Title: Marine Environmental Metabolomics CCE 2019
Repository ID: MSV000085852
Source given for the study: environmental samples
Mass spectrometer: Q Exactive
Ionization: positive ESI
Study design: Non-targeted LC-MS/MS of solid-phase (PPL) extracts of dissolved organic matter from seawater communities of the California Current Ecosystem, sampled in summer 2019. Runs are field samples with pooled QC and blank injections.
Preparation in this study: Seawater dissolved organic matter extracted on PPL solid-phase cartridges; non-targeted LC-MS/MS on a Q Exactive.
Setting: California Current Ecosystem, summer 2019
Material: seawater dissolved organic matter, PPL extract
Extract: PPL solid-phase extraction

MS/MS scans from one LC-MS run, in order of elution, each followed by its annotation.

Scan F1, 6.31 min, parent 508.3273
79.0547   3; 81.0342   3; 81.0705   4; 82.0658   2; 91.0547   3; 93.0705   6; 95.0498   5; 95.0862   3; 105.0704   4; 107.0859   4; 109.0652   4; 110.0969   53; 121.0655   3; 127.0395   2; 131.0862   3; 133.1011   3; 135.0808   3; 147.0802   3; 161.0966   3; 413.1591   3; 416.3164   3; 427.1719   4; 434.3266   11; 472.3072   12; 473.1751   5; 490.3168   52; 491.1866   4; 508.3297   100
The ion is C28H46NO7+. (p = 1.00)

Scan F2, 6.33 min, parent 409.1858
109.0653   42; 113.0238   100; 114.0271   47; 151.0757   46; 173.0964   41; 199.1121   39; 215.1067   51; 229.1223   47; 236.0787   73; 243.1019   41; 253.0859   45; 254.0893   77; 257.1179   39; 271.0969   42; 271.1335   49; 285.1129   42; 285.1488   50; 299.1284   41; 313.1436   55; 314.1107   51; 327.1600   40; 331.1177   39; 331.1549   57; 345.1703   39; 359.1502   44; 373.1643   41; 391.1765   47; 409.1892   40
C21H29O8+; most likely C21H28O8 as [M+H]+. No structure assigned. (p = 0.96)

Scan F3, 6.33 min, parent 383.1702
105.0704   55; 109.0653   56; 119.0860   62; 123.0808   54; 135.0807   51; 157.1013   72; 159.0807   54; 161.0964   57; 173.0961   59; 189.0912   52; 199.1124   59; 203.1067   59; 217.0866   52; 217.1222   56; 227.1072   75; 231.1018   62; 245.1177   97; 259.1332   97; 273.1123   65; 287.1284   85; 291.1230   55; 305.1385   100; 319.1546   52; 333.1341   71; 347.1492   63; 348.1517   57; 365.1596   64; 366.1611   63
C19H27O8+; most likely C19H26O8 as [M+H]+. No structure assigned. (p = 0.94)

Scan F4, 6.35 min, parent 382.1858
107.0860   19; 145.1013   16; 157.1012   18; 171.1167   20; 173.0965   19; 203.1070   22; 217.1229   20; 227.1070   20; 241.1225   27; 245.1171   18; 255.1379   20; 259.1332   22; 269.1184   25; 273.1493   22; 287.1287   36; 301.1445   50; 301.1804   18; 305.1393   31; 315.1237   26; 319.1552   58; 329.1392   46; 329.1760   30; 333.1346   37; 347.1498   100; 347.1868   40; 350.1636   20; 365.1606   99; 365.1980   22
Main product ions: 365.1606 C19H25O7+, 347.1498 C19H23O6+, 333.1346 C18H21O6+, 329.1392 C19H21O5+, 319.1552 C18H23O5+, 301.1445 C18H21O4+. The ion is C19H28NO7+. (p = 1.00)

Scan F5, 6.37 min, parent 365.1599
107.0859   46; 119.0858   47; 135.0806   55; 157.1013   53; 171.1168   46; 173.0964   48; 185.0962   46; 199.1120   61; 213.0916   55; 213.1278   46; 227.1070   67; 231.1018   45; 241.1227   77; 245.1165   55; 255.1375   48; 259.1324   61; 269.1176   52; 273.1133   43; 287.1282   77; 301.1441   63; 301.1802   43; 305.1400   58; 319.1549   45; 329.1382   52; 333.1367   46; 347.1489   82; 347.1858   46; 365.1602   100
The ion is C19H25O7+. (p = 1.00)

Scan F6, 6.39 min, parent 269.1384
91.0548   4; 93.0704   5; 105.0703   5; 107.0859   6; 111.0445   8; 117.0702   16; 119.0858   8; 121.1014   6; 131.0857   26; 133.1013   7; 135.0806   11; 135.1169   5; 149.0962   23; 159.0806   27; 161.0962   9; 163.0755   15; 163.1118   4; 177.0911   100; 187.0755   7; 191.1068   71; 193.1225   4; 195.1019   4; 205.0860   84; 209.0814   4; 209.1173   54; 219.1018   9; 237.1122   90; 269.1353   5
Fragment formulas: 237.1122 C13H17O4+, 177.0911 C11H13O2+. The ion is C14H21O5+. (p = 1.00)

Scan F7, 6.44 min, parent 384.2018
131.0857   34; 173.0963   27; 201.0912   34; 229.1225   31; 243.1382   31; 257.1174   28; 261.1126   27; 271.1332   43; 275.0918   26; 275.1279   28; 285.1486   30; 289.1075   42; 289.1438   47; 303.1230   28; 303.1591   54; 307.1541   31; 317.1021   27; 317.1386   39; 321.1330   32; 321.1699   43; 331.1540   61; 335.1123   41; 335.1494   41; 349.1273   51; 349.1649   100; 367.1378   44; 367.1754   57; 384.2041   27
C19H30NO7+; most likely C19H26O7 as [M+NH4]+. No structure assigned. (p = 0.95)

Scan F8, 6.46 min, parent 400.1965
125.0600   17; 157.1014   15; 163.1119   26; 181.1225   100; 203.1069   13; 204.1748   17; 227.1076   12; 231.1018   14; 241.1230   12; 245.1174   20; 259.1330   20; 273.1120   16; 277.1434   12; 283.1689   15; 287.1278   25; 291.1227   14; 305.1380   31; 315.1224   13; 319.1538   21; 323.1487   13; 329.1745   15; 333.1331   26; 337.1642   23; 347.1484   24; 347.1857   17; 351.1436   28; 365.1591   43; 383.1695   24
C19H30NO8+; most likely C19H26O8 as [M+NH4]+. No structure assigned. (p = 0.97)

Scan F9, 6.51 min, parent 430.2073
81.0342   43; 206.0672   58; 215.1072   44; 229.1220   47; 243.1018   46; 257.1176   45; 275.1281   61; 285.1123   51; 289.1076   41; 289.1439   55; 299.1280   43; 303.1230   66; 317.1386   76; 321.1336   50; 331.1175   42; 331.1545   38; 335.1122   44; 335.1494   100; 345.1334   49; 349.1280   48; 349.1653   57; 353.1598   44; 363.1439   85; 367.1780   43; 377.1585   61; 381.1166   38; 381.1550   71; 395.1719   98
The ion is C20H32NO9+. (p = 1.00)

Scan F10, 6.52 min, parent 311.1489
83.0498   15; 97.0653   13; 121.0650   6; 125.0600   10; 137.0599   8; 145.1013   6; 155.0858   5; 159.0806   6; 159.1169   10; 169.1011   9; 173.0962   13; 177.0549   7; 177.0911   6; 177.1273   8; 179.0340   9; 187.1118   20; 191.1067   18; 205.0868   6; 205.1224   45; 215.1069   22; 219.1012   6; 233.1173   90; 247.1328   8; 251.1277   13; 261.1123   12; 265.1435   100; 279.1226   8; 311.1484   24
Peaks explained: 265.1435 C15H21O4+, 233.1173 C14H17O3+. C16H23O6+; most likely C16H22O6 as [M+H]+. No structure assigned. (p = 0.98)

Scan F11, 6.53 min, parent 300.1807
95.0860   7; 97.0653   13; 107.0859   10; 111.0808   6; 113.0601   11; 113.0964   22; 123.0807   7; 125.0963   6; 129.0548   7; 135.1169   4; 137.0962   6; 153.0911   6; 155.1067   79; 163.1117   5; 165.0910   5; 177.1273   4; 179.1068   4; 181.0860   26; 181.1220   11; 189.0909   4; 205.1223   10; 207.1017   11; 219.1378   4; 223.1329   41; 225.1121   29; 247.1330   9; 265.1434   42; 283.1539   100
C15H26NO5+; most likely C15H22O5 as [M+NH4]+. No structure assigned. (p = 0.99)

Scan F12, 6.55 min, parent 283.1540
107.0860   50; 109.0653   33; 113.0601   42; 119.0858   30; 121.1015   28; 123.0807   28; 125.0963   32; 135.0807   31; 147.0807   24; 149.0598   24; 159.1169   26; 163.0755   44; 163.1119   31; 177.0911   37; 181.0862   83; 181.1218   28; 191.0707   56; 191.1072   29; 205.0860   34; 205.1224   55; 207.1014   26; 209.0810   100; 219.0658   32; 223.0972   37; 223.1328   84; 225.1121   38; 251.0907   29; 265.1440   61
The ion is C15H23O5+. (p = 1.00)
